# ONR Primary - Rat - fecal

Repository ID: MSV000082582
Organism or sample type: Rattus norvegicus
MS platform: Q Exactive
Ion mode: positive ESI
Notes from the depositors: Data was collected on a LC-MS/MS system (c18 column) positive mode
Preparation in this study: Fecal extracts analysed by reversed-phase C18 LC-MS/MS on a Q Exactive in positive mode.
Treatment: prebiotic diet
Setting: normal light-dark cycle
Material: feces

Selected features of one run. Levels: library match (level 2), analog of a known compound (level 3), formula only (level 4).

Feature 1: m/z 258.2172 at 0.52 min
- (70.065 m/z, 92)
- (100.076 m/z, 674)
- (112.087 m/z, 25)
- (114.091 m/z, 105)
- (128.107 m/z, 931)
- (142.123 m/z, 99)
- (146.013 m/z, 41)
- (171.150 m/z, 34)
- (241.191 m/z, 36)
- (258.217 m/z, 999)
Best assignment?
Assigned ions: 128.107 C7H14NO+, 100.076 C5H10NO+. Ion C13H28N3O2+, likely [M+H]+ of C13H27N3O2; structure open.
Chance of each structure for C13H27N3O2 [M+H]+: 12% CCCC(=O)NCCCCNCCCNC(C)=O (in silico) | 7% CCCC(=O)NCCCNCCCCNC(C)=O (in silico) | 81% not listed

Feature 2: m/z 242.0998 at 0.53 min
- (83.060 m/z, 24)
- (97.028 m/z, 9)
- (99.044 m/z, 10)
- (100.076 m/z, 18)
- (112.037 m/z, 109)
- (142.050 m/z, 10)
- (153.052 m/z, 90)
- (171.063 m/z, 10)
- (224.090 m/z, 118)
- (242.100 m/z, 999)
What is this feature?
Losses: H2O (water) to 224.090. Neutral formula C9H17NO5 ([M+Na]+); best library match pantothenic acid, SMILES CC(C)(CO)C(O)C(=O)NCCC(=O)O. Belongs to Organooxygen compounds.

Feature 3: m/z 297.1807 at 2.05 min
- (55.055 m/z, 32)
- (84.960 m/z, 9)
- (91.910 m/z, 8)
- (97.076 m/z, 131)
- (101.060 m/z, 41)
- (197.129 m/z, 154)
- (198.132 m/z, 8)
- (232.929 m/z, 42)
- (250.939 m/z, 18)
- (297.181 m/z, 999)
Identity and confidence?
Main product ions: 197.129 C10H17N2O2+, 101.060 C5H9O2+, 97.076 C5H9N2+, 55.055 C4H7+. Tentative composition C15H25N2O4+.

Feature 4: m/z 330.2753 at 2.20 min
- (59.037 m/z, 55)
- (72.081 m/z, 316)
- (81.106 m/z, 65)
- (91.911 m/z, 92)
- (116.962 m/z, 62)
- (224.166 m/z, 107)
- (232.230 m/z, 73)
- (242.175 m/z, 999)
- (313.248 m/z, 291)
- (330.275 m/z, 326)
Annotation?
Main product ions: 313.248 C17H33N2O3+, 242.175 C13H24NO3+, 72.081 C4H10N+. Ion C17H36N3O3+, likely [M+H]+ of C17H35N3O3; structure open.
Chance of each structure for C17H35N3O3 [M+H]+: 14% NCCCCNCCCNC(=O)CCCCCCCCC(=O)O (in silico) | 7% NCCCNCCCCNC(=O)CCCCCCCCC(=O)O (in silico) | 79% not listed

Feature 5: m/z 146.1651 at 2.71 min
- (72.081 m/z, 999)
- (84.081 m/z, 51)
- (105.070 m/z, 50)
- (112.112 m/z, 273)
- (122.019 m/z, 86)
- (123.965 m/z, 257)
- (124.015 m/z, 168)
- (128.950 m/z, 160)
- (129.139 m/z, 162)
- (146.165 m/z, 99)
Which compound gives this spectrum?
Assigned ions: 129.139 C7H17N2+, 72.081 C4H10N+. Ion C7H20N3+, likely [M+H]+ of C7H19N3; structure open. Likely class: Organonitrogen compounds.
Chance of each structure for C7H19N3 [M+H]+: 22% spermidine, NCCCCNCCCN | 78% not listed

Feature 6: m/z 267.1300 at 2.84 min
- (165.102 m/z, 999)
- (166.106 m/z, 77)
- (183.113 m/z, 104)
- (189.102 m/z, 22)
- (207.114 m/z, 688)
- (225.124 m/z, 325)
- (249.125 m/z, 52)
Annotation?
Unassigned.

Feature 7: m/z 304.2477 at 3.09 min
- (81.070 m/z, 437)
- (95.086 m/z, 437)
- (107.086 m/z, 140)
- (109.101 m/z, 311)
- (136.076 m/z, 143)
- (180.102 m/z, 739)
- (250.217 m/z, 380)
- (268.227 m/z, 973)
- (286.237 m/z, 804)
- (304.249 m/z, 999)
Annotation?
Fragments: 286.237 C16H32NO3+, 268.227 C16H30NO2+, 81.070 C6H9+. Ion C16H34NO4+, likely [M+H]+ of C16H33NO4; structure open.

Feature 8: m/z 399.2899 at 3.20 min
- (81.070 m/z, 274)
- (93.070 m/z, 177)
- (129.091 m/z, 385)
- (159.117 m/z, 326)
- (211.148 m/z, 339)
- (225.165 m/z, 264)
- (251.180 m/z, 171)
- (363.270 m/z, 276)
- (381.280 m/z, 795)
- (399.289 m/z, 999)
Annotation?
Main product ions: 381.280 C26H37O2+, 363.270 C26H35O+, 211.148 C16H19+, 159.117 C12H15+, 129.091 C7H13O2+, 81.070 C6H9+. The ion is C26H39O3+. Likely class: Steroids and steroid derivatives.

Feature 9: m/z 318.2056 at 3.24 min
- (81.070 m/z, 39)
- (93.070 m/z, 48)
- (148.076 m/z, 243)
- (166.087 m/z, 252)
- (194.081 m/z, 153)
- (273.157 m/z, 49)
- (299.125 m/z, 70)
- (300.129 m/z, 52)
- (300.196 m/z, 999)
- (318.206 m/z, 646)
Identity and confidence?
Peaks explained: 300.196 C19H26NO2+, 166.087 C9H12NO2+. The ion is C19H28NO3+.

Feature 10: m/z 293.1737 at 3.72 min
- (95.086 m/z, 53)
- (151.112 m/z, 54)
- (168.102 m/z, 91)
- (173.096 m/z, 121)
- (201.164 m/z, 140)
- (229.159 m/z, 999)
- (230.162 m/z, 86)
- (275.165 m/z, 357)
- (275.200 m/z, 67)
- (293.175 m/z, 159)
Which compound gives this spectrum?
Fragments: 275.165 C17H23O3+, 229.159 C16H21O+. Tentative composition C17H25O4+.

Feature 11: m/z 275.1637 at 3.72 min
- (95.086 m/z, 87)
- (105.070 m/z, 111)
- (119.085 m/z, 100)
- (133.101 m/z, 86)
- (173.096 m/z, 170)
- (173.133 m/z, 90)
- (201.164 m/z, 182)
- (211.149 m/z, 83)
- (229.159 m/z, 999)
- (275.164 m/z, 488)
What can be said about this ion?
Fragment formulas: 229.159 C16H21O+, 201.164 C15H21+. Level 3: related to the [M+H]+ ion of Quadrone, CC1(C)CC23C4COC(=O)C2CCC1C3CC4=O, with +C2H2 (+26.0157 Da). Ion C17H23O3+, neutral C17H22O3. The scaffold is a hypothesis. May be an in-source fragment of 10.

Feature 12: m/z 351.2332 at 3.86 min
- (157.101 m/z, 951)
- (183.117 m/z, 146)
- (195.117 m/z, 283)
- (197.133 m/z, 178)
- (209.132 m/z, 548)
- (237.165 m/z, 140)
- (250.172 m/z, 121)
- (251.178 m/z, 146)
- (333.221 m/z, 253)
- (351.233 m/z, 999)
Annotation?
Fragments: 209.132 C16H17+, 195.117 C15H15+, 157.101 C12H13+. The ion is C24H31O2+.

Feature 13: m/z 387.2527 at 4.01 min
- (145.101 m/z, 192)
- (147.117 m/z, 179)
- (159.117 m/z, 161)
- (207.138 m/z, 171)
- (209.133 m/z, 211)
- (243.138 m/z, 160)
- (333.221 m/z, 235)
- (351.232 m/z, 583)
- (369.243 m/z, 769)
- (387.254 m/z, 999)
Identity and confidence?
Fragment formulas: 369.243 C24H33O3+, 351.232 C24H31O2+, 333.221 C24H29O+. Level 3: related to the [M+H]+ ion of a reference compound, CC(CCC(=O)O)C1CCC2C3C(=O)CC4CC(=O)CCC4(C)C3CCC12C, with -H2 (-2.0157 Da). So [M+H]+ of C24H34O4. The scaffold is a hypothesis.

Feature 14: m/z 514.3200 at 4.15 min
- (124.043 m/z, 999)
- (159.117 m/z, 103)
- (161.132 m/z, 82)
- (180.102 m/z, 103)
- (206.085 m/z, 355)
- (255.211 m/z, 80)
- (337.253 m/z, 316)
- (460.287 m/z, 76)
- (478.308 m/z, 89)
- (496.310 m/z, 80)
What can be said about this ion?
Assigned ions: 206.085 C8H16NO3S+, 124.043 C3H10NO2S+. Ion C27H48NO6S+, likely [M+H]+ of C27H47NO6S; structure open. Likely class: Steroids and steroid derivatives.
Chance of each structure for C27H47NO6S [M+H]+: 17% CC(CCC(=O)NCCS(C)(=O)=O)C1CCC2C3C(O)CC4CC(O)CCC4(C)C3CC(O)C12C | 4% CC(CCC(=O)NCCS(C)(=O)=O)C1CCC2C3C(O)C(O)C4CC(O)CCC4(C)C3CCC12C (in silico) | 79% not listed

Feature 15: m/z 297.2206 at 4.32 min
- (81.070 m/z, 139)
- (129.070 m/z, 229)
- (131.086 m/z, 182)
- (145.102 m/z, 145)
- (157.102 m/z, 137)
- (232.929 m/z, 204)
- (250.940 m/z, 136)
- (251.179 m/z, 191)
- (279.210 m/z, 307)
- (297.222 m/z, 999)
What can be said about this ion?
Main product ions: 279.210 C21H27+, 251.179 C19H23+, 131.086 C10H11+, 129.070 C10H9+. The ion is C21H29O+. Likely class: Steroids and steroid derivatives.

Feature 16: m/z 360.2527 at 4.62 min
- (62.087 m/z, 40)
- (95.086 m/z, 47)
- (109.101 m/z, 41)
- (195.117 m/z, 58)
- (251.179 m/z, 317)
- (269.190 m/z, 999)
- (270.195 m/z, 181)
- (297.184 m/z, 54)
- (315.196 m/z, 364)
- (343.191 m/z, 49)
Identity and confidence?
Peaks explained: 315.196 C20H27O3+, 269.190 C19H25O+, 251.179 C19H23+, 195.117 C15H15+. The ion is C22H34NO3+.

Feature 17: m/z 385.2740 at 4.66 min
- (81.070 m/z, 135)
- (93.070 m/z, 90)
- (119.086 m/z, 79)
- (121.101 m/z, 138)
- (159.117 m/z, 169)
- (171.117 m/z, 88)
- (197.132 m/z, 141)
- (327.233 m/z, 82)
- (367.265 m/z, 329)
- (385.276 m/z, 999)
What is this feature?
Fragment formulas: 367.265 C25H35O2+, 197.132 C15H17+, 159.117 C12H15+, 121.101 C9H13+. The ion is C25H37O3+.

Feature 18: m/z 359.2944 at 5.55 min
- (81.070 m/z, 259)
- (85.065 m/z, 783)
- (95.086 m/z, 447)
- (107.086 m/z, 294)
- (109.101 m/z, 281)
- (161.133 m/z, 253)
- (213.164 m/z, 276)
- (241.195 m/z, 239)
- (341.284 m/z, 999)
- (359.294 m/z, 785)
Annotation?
Main product ions: 341.284 C24H37O+, 85.065 C5H9O+. The ion is C24H39O2+. Likely class: Steroids and steroid derivatives.

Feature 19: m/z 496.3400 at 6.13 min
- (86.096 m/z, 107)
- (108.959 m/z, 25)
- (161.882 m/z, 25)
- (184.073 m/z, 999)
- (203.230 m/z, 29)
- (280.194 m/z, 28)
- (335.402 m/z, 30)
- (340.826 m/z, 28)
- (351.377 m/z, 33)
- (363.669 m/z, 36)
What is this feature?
Peaks explained: 184.073 C5H15NO4P+, 86.096 C5H12N+. The ion is C24H51NO7P+. Likely class: Glycerophospholipids.

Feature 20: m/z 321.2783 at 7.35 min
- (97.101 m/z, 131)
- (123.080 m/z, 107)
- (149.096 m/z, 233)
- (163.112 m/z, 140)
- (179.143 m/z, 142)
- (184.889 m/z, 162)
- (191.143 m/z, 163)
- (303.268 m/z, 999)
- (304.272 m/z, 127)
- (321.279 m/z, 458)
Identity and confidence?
Fragments: 303.268 C21H35O+, 149.096 C10H13O+. The ion is C21H37O2+.
